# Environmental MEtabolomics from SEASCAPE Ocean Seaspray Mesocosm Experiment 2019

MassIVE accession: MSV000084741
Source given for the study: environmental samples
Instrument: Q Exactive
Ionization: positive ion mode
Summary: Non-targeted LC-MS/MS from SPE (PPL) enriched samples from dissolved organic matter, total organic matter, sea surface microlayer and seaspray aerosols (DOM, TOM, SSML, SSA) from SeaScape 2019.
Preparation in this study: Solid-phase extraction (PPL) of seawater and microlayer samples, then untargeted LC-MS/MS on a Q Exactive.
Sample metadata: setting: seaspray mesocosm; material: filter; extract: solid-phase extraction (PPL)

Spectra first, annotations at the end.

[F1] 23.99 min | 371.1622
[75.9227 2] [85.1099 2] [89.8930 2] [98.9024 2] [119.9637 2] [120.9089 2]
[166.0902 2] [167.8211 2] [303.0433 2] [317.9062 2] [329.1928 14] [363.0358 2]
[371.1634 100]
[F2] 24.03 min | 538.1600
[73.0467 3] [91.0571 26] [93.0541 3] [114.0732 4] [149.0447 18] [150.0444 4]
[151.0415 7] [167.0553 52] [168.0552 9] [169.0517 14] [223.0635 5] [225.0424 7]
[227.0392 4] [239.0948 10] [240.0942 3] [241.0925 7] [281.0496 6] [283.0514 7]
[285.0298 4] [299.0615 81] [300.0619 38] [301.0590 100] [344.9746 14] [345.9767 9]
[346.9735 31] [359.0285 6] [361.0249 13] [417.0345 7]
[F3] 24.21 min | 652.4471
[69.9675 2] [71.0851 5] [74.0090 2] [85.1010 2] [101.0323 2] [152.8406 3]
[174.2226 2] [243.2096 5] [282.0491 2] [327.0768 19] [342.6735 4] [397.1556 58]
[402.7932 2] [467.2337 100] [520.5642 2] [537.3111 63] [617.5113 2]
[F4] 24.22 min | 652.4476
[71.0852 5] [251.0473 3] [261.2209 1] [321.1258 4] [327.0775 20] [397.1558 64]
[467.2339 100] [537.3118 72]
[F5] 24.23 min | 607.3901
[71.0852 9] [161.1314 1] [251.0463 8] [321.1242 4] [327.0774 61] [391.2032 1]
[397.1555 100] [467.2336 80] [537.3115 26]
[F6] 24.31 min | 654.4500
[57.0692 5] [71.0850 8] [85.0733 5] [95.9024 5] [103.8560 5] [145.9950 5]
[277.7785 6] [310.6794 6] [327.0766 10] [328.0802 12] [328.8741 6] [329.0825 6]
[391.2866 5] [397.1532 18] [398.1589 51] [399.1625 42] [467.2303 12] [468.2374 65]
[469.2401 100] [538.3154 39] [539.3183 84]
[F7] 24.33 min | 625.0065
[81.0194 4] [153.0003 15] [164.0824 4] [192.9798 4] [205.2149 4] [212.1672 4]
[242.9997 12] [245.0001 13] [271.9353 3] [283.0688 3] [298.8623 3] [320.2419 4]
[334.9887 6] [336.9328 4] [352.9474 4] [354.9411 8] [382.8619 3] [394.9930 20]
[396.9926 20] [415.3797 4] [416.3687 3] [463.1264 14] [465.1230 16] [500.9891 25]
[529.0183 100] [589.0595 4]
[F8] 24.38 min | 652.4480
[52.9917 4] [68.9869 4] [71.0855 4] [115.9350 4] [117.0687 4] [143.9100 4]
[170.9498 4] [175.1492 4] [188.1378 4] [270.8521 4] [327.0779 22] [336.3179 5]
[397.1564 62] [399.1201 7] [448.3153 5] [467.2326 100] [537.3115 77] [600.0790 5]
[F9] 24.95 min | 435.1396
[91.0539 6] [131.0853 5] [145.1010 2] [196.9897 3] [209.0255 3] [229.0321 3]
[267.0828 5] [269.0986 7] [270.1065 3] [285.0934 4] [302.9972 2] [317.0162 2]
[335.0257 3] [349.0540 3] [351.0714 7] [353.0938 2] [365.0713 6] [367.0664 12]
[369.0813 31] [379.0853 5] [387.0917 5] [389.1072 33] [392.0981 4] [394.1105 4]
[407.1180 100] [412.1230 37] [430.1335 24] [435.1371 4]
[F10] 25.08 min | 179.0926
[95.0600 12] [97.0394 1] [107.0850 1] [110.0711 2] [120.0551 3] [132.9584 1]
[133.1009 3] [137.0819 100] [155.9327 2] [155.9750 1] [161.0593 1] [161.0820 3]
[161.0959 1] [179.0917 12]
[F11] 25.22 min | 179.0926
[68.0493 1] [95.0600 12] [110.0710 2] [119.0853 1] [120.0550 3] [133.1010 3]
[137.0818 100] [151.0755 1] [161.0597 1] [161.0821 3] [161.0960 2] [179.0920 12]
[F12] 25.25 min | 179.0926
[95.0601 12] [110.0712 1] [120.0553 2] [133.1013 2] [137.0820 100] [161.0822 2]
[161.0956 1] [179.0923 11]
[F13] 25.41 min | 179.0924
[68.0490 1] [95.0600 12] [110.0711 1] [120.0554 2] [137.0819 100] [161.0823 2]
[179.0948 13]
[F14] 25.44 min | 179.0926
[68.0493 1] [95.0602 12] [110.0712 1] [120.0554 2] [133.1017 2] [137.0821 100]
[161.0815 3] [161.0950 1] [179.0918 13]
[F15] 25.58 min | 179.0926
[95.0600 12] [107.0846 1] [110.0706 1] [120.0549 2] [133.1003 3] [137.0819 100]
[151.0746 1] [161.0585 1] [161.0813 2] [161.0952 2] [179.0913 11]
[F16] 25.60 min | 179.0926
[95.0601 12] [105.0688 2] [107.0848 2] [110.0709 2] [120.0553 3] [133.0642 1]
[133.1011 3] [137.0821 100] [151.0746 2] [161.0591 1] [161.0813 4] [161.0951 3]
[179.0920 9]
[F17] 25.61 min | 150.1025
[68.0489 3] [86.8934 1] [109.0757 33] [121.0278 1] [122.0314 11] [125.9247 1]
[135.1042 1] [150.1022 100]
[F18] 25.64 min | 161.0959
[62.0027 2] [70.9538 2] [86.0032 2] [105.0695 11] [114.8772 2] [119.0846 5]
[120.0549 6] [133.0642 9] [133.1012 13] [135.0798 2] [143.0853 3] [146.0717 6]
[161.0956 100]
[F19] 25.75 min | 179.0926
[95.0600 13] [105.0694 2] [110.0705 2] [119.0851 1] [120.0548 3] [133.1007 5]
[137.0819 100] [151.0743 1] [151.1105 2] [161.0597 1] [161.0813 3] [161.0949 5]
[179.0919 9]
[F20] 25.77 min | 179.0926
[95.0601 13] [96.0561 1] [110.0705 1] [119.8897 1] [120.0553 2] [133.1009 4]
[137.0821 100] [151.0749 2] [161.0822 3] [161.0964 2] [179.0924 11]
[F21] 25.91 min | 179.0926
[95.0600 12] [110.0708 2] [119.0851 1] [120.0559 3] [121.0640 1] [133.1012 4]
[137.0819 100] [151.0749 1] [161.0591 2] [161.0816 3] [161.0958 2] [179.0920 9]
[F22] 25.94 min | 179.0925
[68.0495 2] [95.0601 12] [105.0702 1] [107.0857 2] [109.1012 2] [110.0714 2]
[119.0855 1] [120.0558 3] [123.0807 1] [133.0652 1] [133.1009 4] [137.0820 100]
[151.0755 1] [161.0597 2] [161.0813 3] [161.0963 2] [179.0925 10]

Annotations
F1 (371.1622): Unknown.
F2 (538.1600): No confident match or formula.
F3 (652.4471): Unassigned.
F4 (652.4476): Unknown.
F5 (607.3901): C38H56O4P+; most likely C38H55O4P as [M+H]+. No structure assigned. Class: Organic phosphoric acids and derivatives.
Fragment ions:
537.3115 = C33H46O4P+
467.2336 = C28H36O4P+
397.1555 = C23H26O4P+
327.0774 = C18H16O4P+
321.1242 = C17H22O4P+
251.0463 = C12H12O4P+
71.0852 = C5H11+
Ranked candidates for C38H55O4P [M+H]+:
CCC(C)(C)c1ccc(OP(=O)(Oc2ccccc2)Oc2ccc(C(C)(C)CC)cc2C(C)(C)CC)c(C(C)(C)CC)c1 (in silico) 0.11
CCC(C)(C)c1ccc(OP(=O)(Oc2ccc(C(C)(C)CC)cc2)Oc2ccc(C(C)(C)CC)cc2C(C)(C)CC)cc1 (in silico) 0.05
not listed 0.84
F6 (654.4500): Not annotated.
F7 (625.0065): Unknown.
F8 (652.4480): Not annotated.
F9 (435.1396): Unassigned.
F10 (179.0926): Ion formula C8H11N4O+; adduct and structure open.
Fragment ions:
179.0917 = C8H11N4O+ precursor
137.0819 = C6H9N4+
95.0600 = C5H7N2+
F11 (179.0926): Ion formula C8H11N4O+; adduct and structure open.
Fragment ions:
179.0920 = C8H11N4O+ precursor
137.0818 = C6H9N4+
95.0600 = C5H7N2+
F12 (179.0926): Ion formula C8H11N4O+; adduct and structure open.
Fragment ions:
179.0923 = C8H11N4O+ precursor
137.0820 = C6H9N4+
95.0601 = C5H7N2+
F13 (179.0924): Ion formula C8H11N4O+; adduct and structure open.
Fragment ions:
137.0819 = C6H9N4+
95.0600 = C5H7N2+
F14 (179.0926): Ion formula C8H11N4O+; adduct and structure open.
Fragment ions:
179.0918 = C8H11N4O+ precursor
137.0821 = C6H9N4+
95.0602 = C5H7N2+
F15 (179.0926): Ion formula C8H11N4O+; adduct and structure open.
Fragment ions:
179.0913 = C8H11N4O+ precursor
137.0819 = C6H9N4+
95.0600 = C5H7N2+
F16 (179.0926): Ion formula C8H11N4O+; adduct and structure open.
Fragment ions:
179.0920 = C8H11N4O+ precursor
137.0821 = C6H9N4+
95.0601 = C5H7N2+
F17 (150.1025): Ion formula C8H12N3+; adduct and structure open.
Fragment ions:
150.1022 = C8H12N3+ precursor
109.0757 = C6H9N2+
68.0489 = C4H6N+
F18 (161.0959): Ion formula C11H13O+; adduct and structure open. Possibly formed in the source.
Fragment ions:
161.0956 = C11H13O+ precursor
146.0717 = C10H10O+•
143.0853 = C11H11+
135.0798 = C9H11O+
133.1012 = C10H13+
133.0642 = C9H9O+
119.0846 = C9H11+
105.0695 = C8H9+
F19 (179.0926): C8H11N4O+; most likely C8H10N4O as [M+H]+. No structure assigned.
Fragment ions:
179.0919 = C8H11N4O+ precursor
137.0819 = C6H9N4+
95.0600 = C5H7N2+
F20 (179.0926): Ion formula C8H11N4O+; adduct and structure open.
Fragment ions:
179.0924 = C8H11N4O+ precursor
137.0821 = C6H9N4+
95.0601 = C5H7N2+
F21 (179.0926): Ion formula C8H11N4O+; adduct and structure open.
Fragment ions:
179.0920 = C8H11N4O+ precursor
137.0819 = C6H9N4+
95.0600 = C5H7N2+
F22 (179.0925): C8H11N4O+; most likely C8H10N4O as [M+H]+. No structure assigned.
Fragment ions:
179.0925 = C8H11N4O+ precursor
137.0820 = C6H9N4+
95.0601 = C5H7N2+
